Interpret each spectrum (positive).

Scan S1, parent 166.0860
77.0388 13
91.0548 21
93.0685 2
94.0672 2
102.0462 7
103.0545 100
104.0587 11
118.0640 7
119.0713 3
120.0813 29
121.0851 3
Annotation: Level 3: C9H11NO2 | [M+H]+ | Phenylalanine or isomer | NC(Cc1ccccc1)C(=O)O. Compound class: Organic acids and derivatives > Carboxylic acids and derivatives. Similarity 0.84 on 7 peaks. Retention 51 s.
Assigned peaks: 77.0388 C6H5+ (loss of C3H7NO2); 91.0548 C7H7+ (loss of C2H5NO2); 93.0685 C7H9+ (loss of C2H3NO2); 103.0545 C8H7+ (loss of CH5NO2); 118.0640 C8H8N+ (loss of CH4O2); 120.0813 C8H10N+ (loss of CH2O2)

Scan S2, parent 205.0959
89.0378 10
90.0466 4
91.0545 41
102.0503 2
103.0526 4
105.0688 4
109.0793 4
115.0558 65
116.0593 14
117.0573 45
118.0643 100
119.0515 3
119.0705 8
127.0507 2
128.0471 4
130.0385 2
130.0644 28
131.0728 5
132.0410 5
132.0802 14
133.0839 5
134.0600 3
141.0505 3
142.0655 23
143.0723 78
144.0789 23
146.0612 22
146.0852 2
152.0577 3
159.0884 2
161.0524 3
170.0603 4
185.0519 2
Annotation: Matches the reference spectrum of Tryptophan. Formula C11H12N2O2, ion [M+H]+, structure NC(Cc1c[nH]c2ccccc12)C(=O)O. Belongs to Indoles and derivatives. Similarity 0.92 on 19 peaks. Retention 150 s.
Assigned peaks: 89.0378 C7H5+; 91.0545 C7H7+; 103.0526 C8H7+; 105.0688 C8H9+; 118.0643 C8H8N+ (piece *c1c[nH]c2ccccc12); 127.0507 C5H7N2O2+ (loss of C6H6); 130.0644 C9H8N+ indolylmethyl (quinolinium); 132.0802 C9H10N+ (piece *Cc1c[nH]c2ccccc12); 142.0655 C10H8N+ (loss of CH5NO2); 144.0789 C10H10N+ (loss of CH3NO2); 170.0603 C11H8NO+ (loss of H2O + NH3)

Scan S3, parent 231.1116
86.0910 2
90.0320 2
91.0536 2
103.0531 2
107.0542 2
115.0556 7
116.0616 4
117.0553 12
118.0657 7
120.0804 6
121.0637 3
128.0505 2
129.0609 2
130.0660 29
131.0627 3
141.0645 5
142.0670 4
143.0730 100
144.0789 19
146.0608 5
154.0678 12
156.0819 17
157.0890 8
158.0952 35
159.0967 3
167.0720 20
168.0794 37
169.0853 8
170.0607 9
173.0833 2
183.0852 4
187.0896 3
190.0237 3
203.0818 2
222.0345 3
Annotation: [M+H]+ of Tetrahydroharman-3-carboxylic acid (C13H14N2O2); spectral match. CC1NC(C(=O)O)Cc2c1[nH]c1ccccc21. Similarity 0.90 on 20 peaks. Retention 178 s.
Assigned peaks: 91.0536 C7H7+; 103.0531 C8H7+; 118.0657 C8H8N+; 128.0505 C9H6N+; 130.0660 C9H8N+ indolylmethyl (quinolinium); 141.0645 C6H9N2O2+ (loss of C7H6); 146.0608 C9H8NO+ (loss of C4H7NO); 158.0952 C11H12N+ (loss of C2H3NO2); 168.0794 C12H10N+ (loss of CH5NO2)

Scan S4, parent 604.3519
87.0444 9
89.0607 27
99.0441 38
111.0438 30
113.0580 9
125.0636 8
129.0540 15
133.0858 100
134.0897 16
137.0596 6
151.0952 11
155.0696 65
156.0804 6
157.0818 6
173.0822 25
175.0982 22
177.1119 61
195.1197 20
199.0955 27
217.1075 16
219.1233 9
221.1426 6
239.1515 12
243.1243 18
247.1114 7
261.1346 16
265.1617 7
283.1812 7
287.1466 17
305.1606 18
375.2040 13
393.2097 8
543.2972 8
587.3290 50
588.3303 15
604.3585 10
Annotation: Composition C26H54NO14+; not identified further. Retention 208 s.
Assigned peaks: 87.0444 C4H7O2+; 89.0607 C4H9O2+; 99.0441 C5H7O2+; 111.0438 C6H7O2+; 113.0580 C6H9O2+; 129.0540 C6H9O3+; 133.0858 C6H13O3+; 137.0596 C8H9O2+; 151.0952 C6H15O4+; 155.0696 C8H11O3+; 156.0804 C11H10N+; 177.1119 C8H17O4+; 199.0955 C10H15O4+; 217.1075 C10H17O5+; 219.1233 C10H19O5+; 247.1114 C18H15O+; 265.1617 C12H25O6+; 287.1466 C14H23O6+; 305.1606 C14H25O7+; 543.2972 C24H47O13+ (loss of C2H7NO); 587.3290 C26H51O14+ (loss of NH3); 604.3585 precursor

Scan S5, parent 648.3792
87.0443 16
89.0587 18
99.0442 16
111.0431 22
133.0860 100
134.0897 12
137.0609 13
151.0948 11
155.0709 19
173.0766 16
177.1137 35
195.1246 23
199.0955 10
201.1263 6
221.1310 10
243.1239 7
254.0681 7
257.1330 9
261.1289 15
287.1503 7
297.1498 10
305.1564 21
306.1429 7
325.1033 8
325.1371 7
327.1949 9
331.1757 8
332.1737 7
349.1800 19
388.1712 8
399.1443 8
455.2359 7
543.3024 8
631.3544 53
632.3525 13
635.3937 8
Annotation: Composition C28H58NO15+; not identified further. Retention 208 s.
Assigned peaks: 87.0443 C4H7O2+; 89.0587 C4H9O2+; 99.0442 C5H7O2+; 111.0431 C6H7O2+; 133.0860 C6H13O3+; 151.0948 C6H15O4+; 155.0709 C8H11O3+; 199.0955 C10H15O4+; 201.1263 C14H17O+; 221.1310 C17H17+; 257.1330 C20H17+; 261.1289 C19H17O+; 305.1564 C14H25O7+; 325.1033 C19H17O5+; 327.1949 C21H27O3+; 331.1757 C16H27O7+; 349.1800 C23H25O3+; 631.3544 C28H55O15+ (loss of NH3)

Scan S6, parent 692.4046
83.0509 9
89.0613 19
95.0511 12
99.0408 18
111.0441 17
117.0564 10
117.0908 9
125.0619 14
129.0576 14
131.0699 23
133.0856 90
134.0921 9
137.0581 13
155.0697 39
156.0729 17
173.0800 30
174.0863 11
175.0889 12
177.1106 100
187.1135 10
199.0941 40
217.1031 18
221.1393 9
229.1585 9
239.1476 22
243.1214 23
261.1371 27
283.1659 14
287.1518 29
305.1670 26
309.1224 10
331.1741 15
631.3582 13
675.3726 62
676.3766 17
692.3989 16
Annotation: Composition C30H62NO16+; not identified further. Retention 209 s.
Assigned peaks: 111.0441 C6H7O2+; 117.0908 C6H13O2+; 131.0699 C6H11O3+; 133.0856 C6H13O3+; 137.0581 C8H9O2+; 155.0697 C8H11O3+; 173.0800 C8H13O4+; 177.1106 C8H17O4+; 221.1393 C10H21O5+; 229.1585 C16H21O+; 239.1476 C10H23O6+; 243.1214 C12H19O5+; 331.1741 C16H27O7+; 675.3726 C30H59O16+ (loss of NH3); 692.3989 precursor

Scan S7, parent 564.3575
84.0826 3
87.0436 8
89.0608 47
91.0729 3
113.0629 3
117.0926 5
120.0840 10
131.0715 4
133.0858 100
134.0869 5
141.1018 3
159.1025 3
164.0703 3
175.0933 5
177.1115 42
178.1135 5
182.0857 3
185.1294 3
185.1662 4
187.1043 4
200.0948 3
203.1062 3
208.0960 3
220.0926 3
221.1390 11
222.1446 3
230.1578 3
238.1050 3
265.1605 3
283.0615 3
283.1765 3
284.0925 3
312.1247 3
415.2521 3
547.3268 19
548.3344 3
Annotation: Level 3: C24H50O13 | [M+NH4]+ | dodecaethylene glycol or isomer | OCCOCCOCCOCCOCCOCCOCCOCCOCCOCCOCCOCCO. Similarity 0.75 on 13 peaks. Retention 210 s.
Assigned peaks: 87.0436 C4H7O2+; 89.0608 C4H9O2+; 133.0858 C6H13O3+; 177.1115 C8H17O4+; 221.1390 C10H21O5+

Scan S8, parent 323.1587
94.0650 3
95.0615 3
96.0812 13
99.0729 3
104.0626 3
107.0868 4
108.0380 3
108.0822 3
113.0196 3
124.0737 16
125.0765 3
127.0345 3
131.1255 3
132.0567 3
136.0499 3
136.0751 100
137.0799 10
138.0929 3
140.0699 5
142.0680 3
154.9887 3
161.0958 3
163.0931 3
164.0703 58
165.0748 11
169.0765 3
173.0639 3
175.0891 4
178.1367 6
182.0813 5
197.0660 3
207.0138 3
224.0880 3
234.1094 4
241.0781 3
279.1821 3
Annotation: Composition C16H23N2O5+; not identified further. Retention 211 s.
Assigned peaks: 96.0812 C6H10N+; 136.0751 C8H10NO+; 140.0699 C7H10NO2+; 164.0703 C9H10NO2+; 182.0813 C9H12NO3+

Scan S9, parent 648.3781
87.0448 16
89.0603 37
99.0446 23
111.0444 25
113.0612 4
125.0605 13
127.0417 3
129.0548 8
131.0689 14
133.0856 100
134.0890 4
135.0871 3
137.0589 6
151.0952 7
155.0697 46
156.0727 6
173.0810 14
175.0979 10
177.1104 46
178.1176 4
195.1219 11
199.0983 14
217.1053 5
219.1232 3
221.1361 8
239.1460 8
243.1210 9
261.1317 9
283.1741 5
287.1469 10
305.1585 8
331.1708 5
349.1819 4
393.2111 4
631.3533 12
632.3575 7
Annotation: C28H58NO15+; most likely C28H54O15 as [M+NH4]+. No structure assigned. Retention 213 s.
Ranked candidates for C28H54O15 [M+NH4]+: 0.08 OCCOCCOCCOCCOCCOCCOC1COC2C(OCCOCCOCCOCCOCCO)COC12 (in silico); 0.05 O=C(O)CCCCC(=O)OCCOCCOCCOCCOCCOCCOCCOCCOCCOCCOCCO; 0.87 none of these
Assigned peaks: 87.0448 C4H7O2+; 89.0603 C4H9O2+; 99.0446 C5H7O2+; 111.0444 C6H7O2+; 125.0605 C7H9O2+; 129.0548 C6H9O3+; 131.0689 C6H11O3+; 133.0856 C6H13O3+; 137.0589 C8H9O2+; 151.0952 C6H15O4+; 155.0697 C8H11O3+; 173.0810 C8H13O4+; 177.1104 C8H17O4+; 195.1219 C8H19O5+; 217.1053 C10H17O5+; 221.1361 C10H21O5+; 243.1210 C12H19O5+; 261.1317 C12H21O6+; 283.1741 C12H27O7+; 287.1469 C14H23O6+; 305.1585 C14H25O7+; 331.1708 C23H23O2+; 631.3533 C28H55O15+ (loss of NH3)

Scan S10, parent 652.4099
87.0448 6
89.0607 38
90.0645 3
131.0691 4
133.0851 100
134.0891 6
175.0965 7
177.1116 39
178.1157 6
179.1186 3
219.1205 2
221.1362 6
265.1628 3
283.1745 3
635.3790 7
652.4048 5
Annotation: [M+NH4]+ of C28H58O15. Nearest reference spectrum HO-PEG14-OH, C(COCCOCCO)OCCOCCOCCOCCOCCOCCOCCOCCOCCOCCOCCO; the fit is partial, so an isomer is as likely. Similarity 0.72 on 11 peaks. Retention 218 s.
Assigned peaks: 87.0448 C4H7O2+; 89.0607 C4H9O2+; 131.0691 C6H11O3+; 133.0851 C6H13O3+; 175.0965 C8H15O4+; 177.1116 C8H17O4+; 221.1362 C10H21O5+; 652.4048 precursor

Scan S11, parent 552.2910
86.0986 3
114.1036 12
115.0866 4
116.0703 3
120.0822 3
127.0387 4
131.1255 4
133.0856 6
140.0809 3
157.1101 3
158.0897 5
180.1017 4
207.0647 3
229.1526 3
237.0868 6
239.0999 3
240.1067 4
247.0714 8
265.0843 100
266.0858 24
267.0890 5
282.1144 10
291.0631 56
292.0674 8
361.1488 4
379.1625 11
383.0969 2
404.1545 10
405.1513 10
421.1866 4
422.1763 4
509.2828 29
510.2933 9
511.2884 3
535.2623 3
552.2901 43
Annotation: Formula C22H42ClN7O7 ([M+H]+), rings plus double bonds: 5. No structure assigned. Retention 222 s.
Assigned peaks: 115.0866 C5H11N2O+; 133.0856 C6H13O3+; 379.1625 C16H28ClN2O6+; 404.1545 C17H27ClN3O6+; 405.1513 C16H26ClN4O6+; 422.1763 C16H29ClN5O6+; 509.2828 C21H42ClN6O6+ (loss of HNCO); 552.2901 precursor

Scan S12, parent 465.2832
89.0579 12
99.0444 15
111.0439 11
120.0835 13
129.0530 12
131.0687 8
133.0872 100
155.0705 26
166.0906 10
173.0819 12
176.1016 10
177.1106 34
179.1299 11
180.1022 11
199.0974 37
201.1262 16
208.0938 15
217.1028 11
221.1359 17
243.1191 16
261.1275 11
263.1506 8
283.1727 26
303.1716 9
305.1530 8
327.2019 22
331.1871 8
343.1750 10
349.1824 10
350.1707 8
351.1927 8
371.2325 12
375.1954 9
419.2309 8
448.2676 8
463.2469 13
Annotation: Unassigned. Retention 230 s.

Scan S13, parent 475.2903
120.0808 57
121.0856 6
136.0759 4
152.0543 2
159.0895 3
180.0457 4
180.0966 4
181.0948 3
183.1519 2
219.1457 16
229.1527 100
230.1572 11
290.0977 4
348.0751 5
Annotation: C25H39N4O5+; most likely C25H38N4O5 as [M+H]+. No structure assigned. Retention 239 s.
Ranked candidates for C25H38N4O5 [M+H]+: 0.12 CCC(C)C(NC(=O)C1CCCN1C(=O)C(Cc1ccccc1)NC(=O)C(N)C(C)C)C(=O)O (in silico); 0.05 CC(C)CC(NC(=O)C1CCCN1C(=O)C(Cc1ccccc1)NC(=O)C(N)C(C)C)C(=O)O (in silico); 0.83 none of these
Assigned peaks: 120.0808 C8H10N+; 180.0966 C5H14N3O4+; 229.1527 C11H21N2O3+

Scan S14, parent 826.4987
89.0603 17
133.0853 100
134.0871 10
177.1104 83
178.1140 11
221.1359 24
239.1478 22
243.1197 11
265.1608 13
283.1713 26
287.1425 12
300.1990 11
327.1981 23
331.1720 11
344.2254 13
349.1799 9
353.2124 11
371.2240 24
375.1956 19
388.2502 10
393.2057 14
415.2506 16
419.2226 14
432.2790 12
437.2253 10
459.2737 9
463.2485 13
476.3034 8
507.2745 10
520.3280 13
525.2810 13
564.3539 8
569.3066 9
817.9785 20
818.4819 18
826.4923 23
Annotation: No annotation. Retention 249 s.

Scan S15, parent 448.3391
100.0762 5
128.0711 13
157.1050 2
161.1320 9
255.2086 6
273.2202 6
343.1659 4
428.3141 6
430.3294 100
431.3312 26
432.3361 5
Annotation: Composition C27H46NO4+; not identified further. Retention 261 s.
Assigned peaks: 100.0762 C5H10NO+; 128.0711 C6H10NO2+; 161.1320 C12H17+; 255.2086 C19H27+; 273.2202 C19H29O+; 430.3294 C27H44NO3+ (loss of H2O)

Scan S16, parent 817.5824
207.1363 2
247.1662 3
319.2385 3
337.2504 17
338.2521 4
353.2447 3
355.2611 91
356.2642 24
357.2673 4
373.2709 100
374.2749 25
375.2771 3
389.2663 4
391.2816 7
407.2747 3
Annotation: Composition C48H81O10+; not identified further. Class: Steroids and steroid derivatives. Retention 271 s.
Ranked candidates for C24H40O5 [2M+H]+: 0.30 cholic acid, CC(CCC(=O)O)C1CCC2C3C(O)CC4CC(O)CCC4(C)C3CC(O)C12C; 0.70 none of these
Assigned peaks: 337.2504 C24H33O+; 355.2611 C24H35O2+; 373.2709 C24H37O3+; 389.2663 C24H37O4+; 391.2816 C24H39O4+

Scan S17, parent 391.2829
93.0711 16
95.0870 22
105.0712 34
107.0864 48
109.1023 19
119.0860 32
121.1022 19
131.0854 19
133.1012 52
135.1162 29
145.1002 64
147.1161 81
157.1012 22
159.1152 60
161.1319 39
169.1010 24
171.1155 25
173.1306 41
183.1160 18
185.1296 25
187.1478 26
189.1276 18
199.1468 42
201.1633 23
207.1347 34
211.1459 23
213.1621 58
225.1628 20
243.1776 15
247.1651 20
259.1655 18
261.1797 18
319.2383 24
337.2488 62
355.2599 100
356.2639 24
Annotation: Putatively cholic acid (C24H40O5, [M+H-H2O]+): CC(CCC(=O)O)C1CCC2C3C(O)CC4CC(O)CCC4(C)C3CC(O)C12C The spectrum does not separate it from 3a,4b,7a-trihydroxy-5b-cholanoic acid (CC(CCC(=O)O)C1CCC2C3C(O)CC4C(O)C(O)CCC4(C)C3CCC12C). Retention 271 s.
Assigned peaks: 107.0864 C8H11+; 119.0860 C9H11+; 121.1022 C9H13+; 131.0854 C10H11+; 133.1012 C10H13+; 135.1162 C10H15+; 145.1002 C11H13+; 147.1161 C11H15+; 157.1012 C12H13+; 159.1152 C12H15+; 161.1319 C12H17+; 169.1010 C13H13+; 171.1155 C13H15+; 173.1306 C13H17+; 187.1478 C14H19+; 189.1276 C13H17O+; 199.1468 C15H19+; 201.1633 C15H21+; 211.1459 C16H19+; 213.1621 C16H21+; 319.2383 C24H31+ (loss of H8O4); 337.2488 C24H33O+ (loss of 3 H2O); 355.2599 C24H35O2+ (loss of 2 H2O)

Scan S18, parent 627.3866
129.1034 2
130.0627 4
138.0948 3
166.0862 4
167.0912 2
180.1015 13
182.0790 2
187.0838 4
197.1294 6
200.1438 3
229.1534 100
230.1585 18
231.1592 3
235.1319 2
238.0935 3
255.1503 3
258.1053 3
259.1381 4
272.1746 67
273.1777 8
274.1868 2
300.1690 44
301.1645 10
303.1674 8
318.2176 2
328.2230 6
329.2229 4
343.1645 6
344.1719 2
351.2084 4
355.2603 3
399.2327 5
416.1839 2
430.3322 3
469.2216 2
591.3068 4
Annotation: C33H51N6O6+; most likely C33H50N6O6 as [M+H]+. No structure assigned. Retention 271 s.
Assigned peaks: 180.1015 C10H14NO2+; 197.1294 C10H17N2O2+; 229.1534 C11H21N2O3+; 259.1381 C10H19N4O4+; 272.1746 C16H22N3O+; 300.1690 C17H22N3O2+; 328.2230 C16H30N3O4+; 399.2327 C17H31N6O5+

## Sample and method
Listed for the study as a whole: Homo sapiens, Bacteria
MS platform: Orbitrap Fusion
Study design: Fecal samples from patients with ulcerative colitis of varying endoscopic severity were profiled by metabolomics and TMT metaproteomics. The design compares severity groups (UC 1 to 5) based on clinical endoscopic scores.
Preparation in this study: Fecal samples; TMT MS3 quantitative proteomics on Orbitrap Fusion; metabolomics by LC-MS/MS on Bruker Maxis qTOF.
Study: UC Severity Multiomics MSV000082094
Keywords: Ulcerative Colitis, Metaproteomics, Quantitative Proteomics
Accession: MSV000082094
